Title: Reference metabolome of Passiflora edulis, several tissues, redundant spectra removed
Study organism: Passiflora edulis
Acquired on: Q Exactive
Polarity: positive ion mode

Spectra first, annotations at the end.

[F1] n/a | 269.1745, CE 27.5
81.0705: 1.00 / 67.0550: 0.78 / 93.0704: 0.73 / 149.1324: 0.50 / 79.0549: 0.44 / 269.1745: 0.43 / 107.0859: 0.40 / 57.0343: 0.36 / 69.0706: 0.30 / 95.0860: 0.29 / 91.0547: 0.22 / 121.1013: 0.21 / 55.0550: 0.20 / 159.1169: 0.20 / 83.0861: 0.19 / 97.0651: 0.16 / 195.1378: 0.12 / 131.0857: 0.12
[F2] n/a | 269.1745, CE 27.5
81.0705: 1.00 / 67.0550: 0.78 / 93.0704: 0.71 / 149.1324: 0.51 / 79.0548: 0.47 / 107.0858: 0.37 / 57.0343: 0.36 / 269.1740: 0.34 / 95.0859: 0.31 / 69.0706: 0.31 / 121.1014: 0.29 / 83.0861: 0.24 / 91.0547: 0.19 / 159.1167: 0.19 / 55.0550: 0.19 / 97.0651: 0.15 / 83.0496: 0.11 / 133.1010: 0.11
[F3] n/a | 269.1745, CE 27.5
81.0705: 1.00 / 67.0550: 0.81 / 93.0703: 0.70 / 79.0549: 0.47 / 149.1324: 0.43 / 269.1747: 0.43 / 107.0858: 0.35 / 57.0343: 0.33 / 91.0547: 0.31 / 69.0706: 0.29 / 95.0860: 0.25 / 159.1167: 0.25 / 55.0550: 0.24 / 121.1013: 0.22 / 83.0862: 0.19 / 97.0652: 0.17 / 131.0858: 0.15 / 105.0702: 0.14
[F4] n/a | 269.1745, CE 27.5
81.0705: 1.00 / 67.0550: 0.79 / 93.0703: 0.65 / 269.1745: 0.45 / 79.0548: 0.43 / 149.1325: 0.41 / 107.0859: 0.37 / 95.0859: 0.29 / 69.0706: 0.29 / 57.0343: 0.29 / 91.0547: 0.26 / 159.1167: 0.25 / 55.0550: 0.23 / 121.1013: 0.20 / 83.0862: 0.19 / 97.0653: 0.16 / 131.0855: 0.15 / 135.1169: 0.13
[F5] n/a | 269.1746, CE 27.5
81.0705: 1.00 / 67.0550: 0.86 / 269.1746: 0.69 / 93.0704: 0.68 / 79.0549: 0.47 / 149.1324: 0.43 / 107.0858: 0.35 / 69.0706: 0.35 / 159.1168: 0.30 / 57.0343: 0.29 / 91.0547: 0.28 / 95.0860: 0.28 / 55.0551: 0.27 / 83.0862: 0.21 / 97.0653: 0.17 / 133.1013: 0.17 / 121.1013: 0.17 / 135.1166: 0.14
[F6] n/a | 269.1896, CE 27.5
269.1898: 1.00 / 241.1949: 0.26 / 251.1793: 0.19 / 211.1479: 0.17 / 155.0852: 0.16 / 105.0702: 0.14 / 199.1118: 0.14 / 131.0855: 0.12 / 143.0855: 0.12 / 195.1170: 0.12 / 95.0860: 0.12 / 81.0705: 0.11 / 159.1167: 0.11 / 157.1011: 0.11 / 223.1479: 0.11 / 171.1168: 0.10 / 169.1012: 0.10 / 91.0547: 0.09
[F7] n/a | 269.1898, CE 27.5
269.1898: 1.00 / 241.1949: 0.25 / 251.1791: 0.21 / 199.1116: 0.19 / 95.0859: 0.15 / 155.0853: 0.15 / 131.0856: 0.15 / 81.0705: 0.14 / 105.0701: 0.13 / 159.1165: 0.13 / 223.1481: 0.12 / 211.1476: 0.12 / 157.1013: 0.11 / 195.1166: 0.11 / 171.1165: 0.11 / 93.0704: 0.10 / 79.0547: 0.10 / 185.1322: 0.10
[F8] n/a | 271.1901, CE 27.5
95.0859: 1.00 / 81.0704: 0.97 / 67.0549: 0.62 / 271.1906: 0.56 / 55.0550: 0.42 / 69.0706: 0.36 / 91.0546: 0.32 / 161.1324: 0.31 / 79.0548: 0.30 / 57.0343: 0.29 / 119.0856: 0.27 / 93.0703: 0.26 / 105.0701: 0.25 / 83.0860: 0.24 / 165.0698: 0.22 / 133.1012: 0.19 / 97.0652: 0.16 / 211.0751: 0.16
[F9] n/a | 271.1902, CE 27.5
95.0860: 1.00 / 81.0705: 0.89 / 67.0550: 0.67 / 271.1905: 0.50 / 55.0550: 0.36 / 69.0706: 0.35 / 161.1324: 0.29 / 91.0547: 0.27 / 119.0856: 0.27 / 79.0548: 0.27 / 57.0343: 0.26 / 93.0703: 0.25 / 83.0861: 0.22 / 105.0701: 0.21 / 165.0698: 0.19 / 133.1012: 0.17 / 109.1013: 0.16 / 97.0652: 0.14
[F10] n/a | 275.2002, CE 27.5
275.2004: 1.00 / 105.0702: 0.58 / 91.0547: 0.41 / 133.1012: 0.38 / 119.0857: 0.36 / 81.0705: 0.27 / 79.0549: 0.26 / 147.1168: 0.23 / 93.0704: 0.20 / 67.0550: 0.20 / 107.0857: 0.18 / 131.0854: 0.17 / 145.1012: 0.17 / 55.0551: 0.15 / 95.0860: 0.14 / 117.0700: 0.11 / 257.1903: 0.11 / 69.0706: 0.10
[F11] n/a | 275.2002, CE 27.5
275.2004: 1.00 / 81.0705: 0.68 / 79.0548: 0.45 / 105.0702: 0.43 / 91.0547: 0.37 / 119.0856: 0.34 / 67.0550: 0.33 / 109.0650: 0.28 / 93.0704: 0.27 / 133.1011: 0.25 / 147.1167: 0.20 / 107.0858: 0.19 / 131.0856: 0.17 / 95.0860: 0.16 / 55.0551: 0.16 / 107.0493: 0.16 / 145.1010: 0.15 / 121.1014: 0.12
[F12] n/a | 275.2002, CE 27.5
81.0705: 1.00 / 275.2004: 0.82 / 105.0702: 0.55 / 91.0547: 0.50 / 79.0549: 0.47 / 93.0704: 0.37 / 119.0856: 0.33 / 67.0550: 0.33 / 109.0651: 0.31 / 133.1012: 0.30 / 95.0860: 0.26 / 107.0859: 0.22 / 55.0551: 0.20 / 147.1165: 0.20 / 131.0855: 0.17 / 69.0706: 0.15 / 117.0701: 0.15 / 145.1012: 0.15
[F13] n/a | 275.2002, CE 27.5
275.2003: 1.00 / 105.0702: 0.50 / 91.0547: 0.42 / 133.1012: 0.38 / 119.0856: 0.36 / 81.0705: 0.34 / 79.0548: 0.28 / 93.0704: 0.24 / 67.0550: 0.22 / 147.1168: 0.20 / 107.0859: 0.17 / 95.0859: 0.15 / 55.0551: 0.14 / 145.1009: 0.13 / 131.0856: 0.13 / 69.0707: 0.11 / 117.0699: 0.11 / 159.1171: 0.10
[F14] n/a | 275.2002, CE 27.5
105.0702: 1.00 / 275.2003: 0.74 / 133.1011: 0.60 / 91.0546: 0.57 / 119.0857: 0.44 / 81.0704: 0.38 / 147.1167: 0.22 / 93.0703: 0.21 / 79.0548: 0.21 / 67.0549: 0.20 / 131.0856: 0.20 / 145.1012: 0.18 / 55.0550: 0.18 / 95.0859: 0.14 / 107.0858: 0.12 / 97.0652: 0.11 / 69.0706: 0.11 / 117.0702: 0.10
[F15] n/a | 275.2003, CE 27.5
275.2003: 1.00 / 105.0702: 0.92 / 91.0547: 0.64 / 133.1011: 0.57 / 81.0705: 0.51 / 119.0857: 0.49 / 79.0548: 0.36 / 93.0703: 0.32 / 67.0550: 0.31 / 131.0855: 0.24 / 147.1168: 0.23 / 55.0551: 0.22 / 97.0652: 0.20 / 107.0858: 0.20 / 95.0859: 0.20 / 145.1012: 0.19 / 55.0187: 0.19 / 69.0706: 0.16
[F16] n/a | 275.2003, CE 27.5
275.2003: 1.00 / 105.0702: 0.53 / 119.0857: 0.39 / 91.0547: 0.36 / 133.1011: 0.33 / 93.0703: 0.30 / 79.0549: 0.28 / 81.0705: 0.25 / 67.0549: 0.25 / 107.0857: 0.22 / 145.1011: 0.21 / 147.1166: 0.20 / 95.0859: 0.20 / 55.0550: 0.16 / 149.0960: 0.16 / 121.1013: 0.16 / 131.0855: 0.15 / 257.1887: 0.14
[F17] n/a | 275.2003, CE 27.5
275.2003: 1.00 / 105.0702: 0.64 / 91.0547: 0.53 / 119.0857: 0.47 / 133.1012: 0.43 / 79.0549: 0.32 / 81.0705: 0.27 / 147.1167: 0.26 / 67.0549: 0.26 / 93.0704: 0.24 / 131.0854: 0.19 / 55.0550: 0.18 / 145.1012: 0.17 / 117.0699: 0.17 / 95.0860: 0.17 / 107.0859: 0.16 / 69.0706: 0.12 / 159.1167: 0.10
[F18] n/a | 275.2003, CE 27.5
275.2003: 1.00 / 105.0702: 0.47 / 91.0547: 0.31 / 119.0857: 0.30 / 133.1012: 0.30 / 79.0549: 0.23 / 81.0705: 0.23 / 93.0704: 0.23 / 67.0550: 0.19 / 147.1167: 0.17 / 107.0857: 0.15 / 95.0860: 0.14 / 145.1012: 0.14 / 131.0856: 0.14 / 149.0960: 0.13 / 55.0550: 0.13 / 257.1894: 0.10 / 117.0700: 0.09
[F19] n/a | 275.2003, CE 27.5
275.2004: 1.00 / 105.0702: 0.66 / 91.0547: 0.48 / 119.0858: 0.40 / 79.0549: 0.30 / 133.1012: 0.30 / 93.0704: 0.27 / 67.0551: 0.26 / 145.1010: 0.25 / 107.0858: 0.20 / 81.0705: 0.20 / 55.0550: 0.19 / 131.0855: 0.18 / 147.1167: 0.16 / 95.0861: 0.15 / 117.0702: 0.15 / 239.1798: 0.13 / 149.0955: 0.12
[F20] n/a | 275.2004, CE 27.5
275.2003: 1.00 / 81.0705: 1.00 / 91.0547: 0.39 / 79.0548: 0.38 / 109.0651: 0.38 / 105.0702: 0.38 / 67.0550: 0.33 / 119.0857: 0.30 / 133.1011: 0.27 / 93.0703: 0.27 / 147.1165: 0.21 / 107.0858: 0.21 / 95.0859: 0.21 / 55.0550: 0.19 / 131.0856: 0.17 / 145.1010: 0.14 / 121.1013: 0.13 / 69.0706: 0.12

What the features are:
F1 (269.1745): The ion is C15H25O4+. (p = 1.00).
Peak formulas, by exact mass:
- 55.0550 = C4H7+
- 57.0343 = C3H5O+
- 67.0550 = C5H7+
- 69.0706 = C5H9+
- 79.0549 = C6H7+
- 81.0705 = C6H9+
- 83.0861 = C6H11+
- 91.0547 = C7H7+
- 93.0704 = C7H9+
- 95.0860 = C7H11+
- 97.0651 = C6H9O+
- 107.0859 = C8H11+
- 121.1013 = C9H13+
- 131.0857 = C10H11+
- 149.1324 = C11H17+
- 159.1169 = C12H15+
- 195.1378 = C12H19O2+
- 269.1745 = C15H25O4+ precursor
F2 (269.1745): The ion is C15H25O4+. (p = 1.00).
Peak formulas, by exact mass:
- 55.0550 = C4H7+
- 57.0343 = C3H5O+
- 67.0550 = C5H7+
- 69.0706 = C5H9+
- 79.0548 = C6H7+
- 81.0705 = C6H9+
- 83.0496 = C5H7O+
- 83.0861 = C6H11+
- 91.0547 = C7H7+
- 93.0704 = C7H9+
- 95.0859 = C7H11+
- 97.0651 = C6H9O+
- 107.0858 = C8H11+
- 121.1014 = C9H13+
- 133.1010 = C10H13+
- 149.1324 = C11H17+
- 159.1167 = C12H15+
- 269.1740 = C15H25O4+ precursor
F3 (269.1745): The ion is C15H25O4+. (p = 1.00).
Peak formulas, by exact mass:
- 55.0550 = C4H7+
- 57.0343 = C3H5O+
- 67.0550 = C5H7+
- 69.0706 = C5H9+
- 79.0549 = C6H7+
- 81.0705 = C6H9+
- 83.0862 = C6H11+
- 91.0547 = C7H7+
- 93.0703 = C7H9+
- 95.0860 = C7H11+
- 97.0652 = C6H9O+
- 105.0702 = C8H9+
- 107.0858 = C8H11+
- 121.1013 = C9H13+
- 131.0858 = C10H11+
- 149.1324 = C11H17+
- 159.1167 = C12H15+
- 269.1747 = C15H25O4+ precursor
F4 (269.1745): The ion is C15H25O4+. (p = 1.00).
Peak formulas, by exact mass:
- 55.0550 = C4H7+
- 57.0343 = C3H5O+
- 67.0550 = C5H7+
- 69.0706 = C5H9+
- 79.0548 = C6H7+
- 81.0705 = C6H9+
- 83.0862 = C6H11+
- 91.0547 = C7H7+
- 93.0703 = C7H9+
- 95.0859 = C7H11+
- 97.0653 = C6H9O+
- 107.0859 = C8H11+
- 121.1013 = C9H13+
- 131.0855 = C10H11+
- 135.1169 = C10H15+
- 149.1325 = C11H17+
- 159.1167 = C12H15+
- 269.1745 = C15H25O4+ precursor
F5 (269.1746): The ion is C15H25O4+. (p = 1.00).
Peak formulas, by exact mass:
- 55.0551 = C4H7+
- 57.0343 = C3H5O+
- 67.0550 = C5H7+
- 69.0706 = C5H9+
- 79.0549 = C6H7+
- 81.0705 = C6H9+
- 83.0862 = C6H11+
- 91.0547 = C7H7+
- 93.0704 = C7H9+
- 95.0860 = C7H11+
- 97.0653 = C6H9O+
- 107.0858 = C8H11+
- 121.1013 = C9H13+
- 133.1013 = C10H13+
- 135.1166 = C10H15+
- 149.1324 = C11H17+
- 159.1168 = C12H15+
- 269.1746 = C15H25O4+ precursor
F6 (269.1896): The ion is C19H25O+. (p = 1.00).
Peak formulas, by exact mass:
- 81.0705 = C6H9+
- 91.0547 = C7H7+
- 95.0860 = C7H11+
- 105.0702 = C8H9+
- 131.0855 = C10H11+
- 143.0855 = C11H11+
- 155.0852 = C12H11+
- 157.1011 = C12H13+
- 159.1167 = C12H15+
- 169.1012 = C13H13+
- 171.1168 = C13H15+
- 195.1170 = C15H15+
- 199.1118 = C14H15O+
- 211.1479 = C16H19+
- 223.1479 = C17H19+
- 241.1949 = C18H25+
- 251.1793 = C19H23+
- 269.1898 = C19H25O+ precursor
F7 (269.1898): The ion is C19H25O+. (p = 1.00).
Peak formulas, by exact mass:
- 79.0547 = C6H7+
- 81.0705 = C6H9+
- 93.0704 = C7H9+
- 95.0859 = C7H11+
- 105.0701 = C8H9+
- 131.0856 = C10H11+
- 155.0853 = C12H11+
- 157.1013 = C12H13+
- 159.1165 = C12H15+
- 171.1165 = C13H15+
- 185.1322 = C14H17+
- 195.1166 = C15H15+
- 199.1116 = C14H15O+
- 211.1476 = C16H19+
- 223.1481 = C17H19+
- 241.1949 = C18H25+
- 251.1791 = C19H23+
- 269.1898 = C19H25O+ precursor
F8 (271.1901): The ion is C15H27O4+. (p = 1.00).
Peak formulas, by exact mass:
- 55.0550 = C4H7+
- 57.0343 = C3H5O+
- 67.0549 = C5H7+
- 69.0706 = C5H9+
- 79.0548 = C6H7+
- 81.0704 = C6H9+
- 83.0860 = C6H11+
- 91.0546 = C7H7+
- 93.0703 = C7H9+
- 95.0859 = C7H11+
- 97.0652 = C6H9O+
- 105.0701 = C8H9+
- 119.0856 = C9H11+
- 133.1012 = C10H13+
- 161.1324 = C12H17+
- 271.1906 = C15H27O4+ precursor
F9 (271.1902): The ion is C15H27O4+. (p = 1.00).
Peak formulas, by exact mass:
- 55.0550 = C4H7+
- 57.0343 = C3H5O+
- 67.0550 = C5H7+
- 69.0706 = C5H9+
- 79.0548 = C6H7+
- 81.0705 = C6H9+
- 83.0861 = C6H11+
- 91.0547 = C7H7+
- 93.0703 = C7H9+
- 95.0860 = C7H11+
- 97.0652 = C6H9O+
- 105.0701 = C8H9+
- 109.1013 = C8H13+
- 119.0856 = C9H11+
- 133.1012 = C10H13+
- 161.1324 = C12H17+
- 271.1905 = C15H27O4+ precursor
F10 (275.2002): The ion is C18H27O2+. Class: Fatty Acyls.
Peak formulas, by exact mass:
- 55.0551 = C4H7+
- 67.0550 = C5H7+
- 69.0706 = C5H9+
- 79.0549 = C6H7+
- 81.0705 = C6H9+
- 91.0547 = C7H7+
- 93.0704 = C7H9+
- 95.0860 = C7H11+
- 105.0702 = C8H9+
- 107.0857 = C8H11+
- 117.0700 = C9H9+
- 119.0857 = C9H11+
- 131.0854 = C10H11+
- 133.1012 = C10H13+
- 145.1012 = C11H13+
- 147.1168 = C11H15+
- 257.1903 = C18H25O+
- 275.2004 = C18H27O2+ precursor
F11 (275.2002): The ion is C18H27O2+. Class: Fatty Acyls. (p = 1.00).
Peak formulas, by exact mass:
- 55.0551 = C4H7+
- 67.0550 = C5H7+
- 79.0548 = C6H7+
- 81.0705 = C6H9+
- 91.0547 = C7H7+
- 93.0704 = C7H9+
- 95.0860 = C7H11+
- 105.0702 = C8H9+
- 107.0493 = C7H7O+
- 107.0858 = C8H11+
- 109.0650 = C7H9O+
- 119.0856 = C9H11+
- 121.1014 = C9H13+
- 131.0856 = C10H11+
- 133.1011 = C10H13+
- 145.1010 = C11H13+
- 147.1167 = C11H15+
- 275.2004 = C18H27O2+ precursor
F12 (275.2002): The ion is C18H27O2+. Class: Fatty Acyls.
Peak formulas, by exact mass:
- 55.0551 = C4H7+
- 67.0550 = C5H7+
- 69.0706 = C5H9+
- 79.0549 = C6H7+
- 81.0705 = C6H9+
- 91.0547 = C7H7+
- 93.0704 = C7H9+
- 95.0860 = C7H11+
- 105.0702 = C8H9+
- 107.0859 = C8H11+
- 109.0651 = C7H9O+
- 117.0701 = C9H9+
- 119.0856 = C9H11+
- 131.0855 = C10H11+
- 133.1012 = C10H13+
- 145.1012 = C11H13+
- 147.1165 = C11H15+
- 275.2004 = C18H27O2+ precursor
F13 (275.2002): The ion is C18H27O2+. Class: Fatty Acyls. (p = 1.00).
Peak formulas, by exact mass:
- 55.0551 = C4H7+
- 67.0550 = C5H7+
- 69.0707 = C5H9+
- 79.0548 = C6H7+
- 81.0705 = C6H9+
- 91.0547 = C7H7+
- 93.0704 = C7H9+
- 95.0859 = C7H11+
- 105.0702 = C8H9+
- 107.0859 = C8H11+
- 117.0699 = C9H9+
- 119.0856 = C9H11+
- 131.0856 = C10H11+
- 133.1012 = C10H13+
- 145.1009 = C11H13+
- 147.1168 = C11H15+
- 159.1171 = C12H15+
- 275.2003 = C18H27O2+ precursor
F14 (275.2002): The ion is C18H27O2+. Class: Fatty Acyls.
Peak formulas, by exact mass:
- 55.0550 = C4H7+
- 67.0549 = C5H7+
- 69.0706 = C5H9+
- 79.0548 = C6H7+
- 81.0704 = C6H9+
- 91.0546 = C7H7+
- 93.0703 = C7H9+
- 95.0859 = C7H11+
- 97.0652 = C6H9O+
- 105.0702 = C8H9+
- 107.0858 = C8H11+
- 117.0702 = C9H9+
- 119.0857 = C9H11+
- 131.0856 = C10H11+
- 133.1011 = C10H13+
- 145.1012 = C11H13+
- 147.1167 = C11H15+
- 275.2003 = C18H27O2+ precursor
F15 (275.2003): The ion is C18H27O2+. Class: Fatty Acyls.
Peak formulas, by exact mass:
- 55.0187 = C3H3O+
- 55.0551 = C4H7+
- 67.0550 = C5H7+
- 69.0706 = C5H9+
- 79.0548 = C6H7+
- 81.0705 = C6H9+
- 91.0547 = C7H7+
- 93.0703 = C7H9+
- 95.0859 = C7H11+
- 97.0652 = C6H9O+
- 105.0702 = C8H9+
- 107.0858 = C8H11+
- 119.0857 = C9H11+
- 131.0855 = C10H11+
- 133.1011 = C10H13+
- 145.1012 = C11H13+
- 147.1168 = C11H15+
- 275.2003 = C18H27O2+ precursor
F16 (275.2003): The ion is C18H27O2+. Class: Fatty Acyls.
Peak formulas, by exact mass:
- 55.0550 = C4H7+
- 67.0549 = C5H7+
- 79.0549 = C6H7+
- 81.0705 = C6H9+
- 91.0547 = C7H7+
- 93.0703 = C7H9+
- 95.0859 = C7H11+
- 105.0702 = C8H9+
- 107.0857 = C8H11+
- 119.0857 = C9H11+
- 121.1013 = C9H13+
- 131.0855 = C10H11+
- 133.1011 = C10H13+
- 145.1011 = C11H13+
- 147.1166 = C11H15+
- 149.0960 = C10H13O+
- 275.2003 = C18H27O2+ precursor
F17 (275.2003): The ion is C18H27O2+. Class: Fatty Acyls. (p = 1.00).
Peak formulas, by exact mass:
- 55.0550 = C4H7+
- 67.0549 = C5H7+
- 69.0706 = C5H9+
- 79.0549 = C6H7+
- 81.0705 = C6H9+
- 91.0547 = C7H7+
- 93.0704 = C7H9+
- 95.0860 = C7H11+
- 105.0702 = C8H9+
- 107.0859 = C8H11+
- 117.0699 = C9H9+
- 119.0857 = C9H11+
- 131.0854 = C10H11+
- 133.1012 = C10H13+
- 145.1012 = C11H13+
- 147.1167 = C11H15+
- 159.1167 = C12H15+
- 275.2003 = C18H27O2+ precursor
F18 (275.2003): The ion is C18H27O2+. Class: Fatty Acyls. (p = 1.00).
Peak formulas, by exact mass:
- 55.0550 = C4H7+
- 67.0550 = C5H7+
- 79.0549 = C6H7+
- 81.0705 = C6H9+
- 91.0547 = C7H7+
- 93.0704 = C7H9+
- 95.0860 = C7H11+
- 105.0702 = C8H9+
- 107.0857 = C8H11+
- 117.0700 = C9H9+
- 119.0857 = C9H11+
- 131.0856 = C10H11+
- 133.1012 = C10H13+
- 145.1012 = C11H13+
- 147.1167 = C11H15+
- 149.0960 = C10H13O+
- 275.2003 = C18H27O2+ precursor
F19 (275.2003): The ion is C18H27O2+. Class: Fatty Acyls.
Peak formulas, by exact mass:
- 55.0550 = C4H7+
- 67.0551 = C5H7+
- 79.0549 = C6H7+
- 81.0705 = C6H9+
- 91.0547 = C7H7+
- 93.0704 = C7H9+
- 95.0861 = C7H11+
- 105.0702 = C8H9+
- 107.0858 = C8H11+
- 117.0702 = C9H9+
- 119.0858 = C9H11+
- 131.0855 = C10H11+
- 133.1012 = C10H13+
- 145.1010 = C11H13+
- 147.1167 = C11H15+
- 149.0955 = C10H13O+
- 239.1798 = C18H23+
- 275.2004 = C18H27O2+ precursor
F20 (275.2004): The ion is C18H27O2+. Class: Fatty Acyls. (p = 1.00).
Peak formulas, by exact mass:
- 55.0550 = C4H7+
- 67.0550 = C5H7+
- 69.0706 = C5H9+
- 79.0548 = C6H7+
- 81.0705 = C6H9+
- 91.0547 = C7H7+
- 93.0703 = C7H9+
- 95.0859 = C7H11+
- 105.0702 = C8H9+
- 107.0858 = C8H11+
- 109.0651 = C7H9O+
- 119.0857 = C9H11+
- 121.1013 = C9H13+
- 131.0856 = C10H11+
- 133.1011 = C10H13+
- 145.1010 = C11H13+
- 147.1165 = C11H15+
- 275.2003 = C18H27O2+ precursor
